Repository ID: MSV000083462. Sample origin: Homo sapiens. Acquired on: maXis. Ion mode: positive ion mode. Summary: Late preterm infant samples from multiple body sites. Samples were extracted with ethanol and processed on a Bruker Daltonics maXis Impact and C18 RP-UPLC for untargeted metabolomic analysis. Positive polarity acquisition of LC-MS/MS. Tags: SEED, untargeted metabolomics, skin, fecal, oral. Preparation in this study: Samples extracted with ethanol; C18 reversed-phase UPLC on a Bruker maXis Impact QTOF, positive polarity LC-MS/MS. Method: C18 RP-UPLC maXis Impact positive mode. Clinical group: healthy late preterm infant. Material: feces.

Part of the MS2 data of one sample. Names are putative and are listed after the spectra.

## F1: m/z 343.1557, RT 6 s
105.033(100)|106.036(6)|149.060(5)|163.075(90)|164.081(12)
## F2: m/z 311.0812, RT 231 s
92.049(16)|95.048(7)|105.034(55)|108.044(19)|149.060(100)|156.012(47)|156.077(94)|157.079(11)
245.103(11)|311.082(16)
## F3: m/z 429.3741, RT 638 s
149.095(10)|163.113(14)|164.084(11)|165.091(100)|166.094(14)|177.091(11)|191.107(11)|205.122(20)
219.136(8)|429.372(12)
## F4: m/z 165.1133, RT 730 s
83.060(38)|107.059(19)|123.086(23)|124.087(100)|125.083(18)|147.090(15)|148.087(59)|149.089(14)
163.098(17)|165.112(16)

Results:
F1 (343.1557): [M+H]+ of C20H22O5: Di(propylene glycol) dibenzoate, CC(COCC(C)OC(=O)c1ccccc1)OC(=O)c1ccccc1, or an isomer much like it.
Peaks:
m/z 105.033 C7H5O+
m/z 149.060 C9H9O2+
m/z 163.075 C10H11O2+
Candidates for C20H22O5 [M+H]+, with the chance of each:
Di(propylene glycol) dibenzoate, CC(COCC(C)OC(=O)c1ccccc1)OC(=O)c1ccccc1 0.30
2-(2-benzoyloxypropoxy)propyl benzoate, CC(COC(=O)c1ccccc1)OCC(C)OC(=O)c1ccccc1 0.15
3-(3-benzoyloxypropoxy)propyl benzoate, O=C(OCCCOCCCOC(=O)c1ccccc1)c1ccccc1 0.11
2-(1-benzoyloxypropan-2-yloxy)propyl benzoate, CC(COC(=O)c1ccccc1)OC(C)COC(=O)c1ccccc1 0.06
other 0.38
F2 (311.0812): Ion formula probably C12H15N4O4S+.
Peaks:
m/z 92.049 C6H6N+
m/z 105.034 C7H5O+
m/z 108.044 C6H6NO+
m/z 149.060 C9H9O2+
m/z 156.012 C6H6NO2S+
m/z 156.077 C6H10N3O2+
m/z 245.103 C12H13N4O2+
m/z 311.082 C12H15N4O4S+ (precursor)
F3 (429.3741): Ion formula C29H49O2+; adduct and structure open.
Peaks:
m/z 149.095 C10H13O+
m/z 163.113 C11H15O+
m/z 165.091 C10H13O2+
m/z 177.091 C11H13O2+
m/z 191.107 C12H15O2+
m/z 205.122 C13H17O2+
m/z 219.136 C14H19O2+
m/z 429.372 C29H49O2+ (precursor)
Candidates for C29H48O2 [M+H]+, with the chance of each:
Cc1c(C)c2c(c(C)c1O)CCC(C)(C=CCC(C)CCCC(C)CCCC(C)C)O2 0.26
other 0.74
F4 (165.1133): Ion formula probably C8H13N4+.
Peaks:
m/z 83.060 C4H7N2+
m/z 107.059 C6H7N2+
m/z 124.087 C6H10N3+
m/z 125.083 C5H9N4+
m/z 148.087 C8H10N3+
m/z 165.112 C8H13N4+ (precursor)
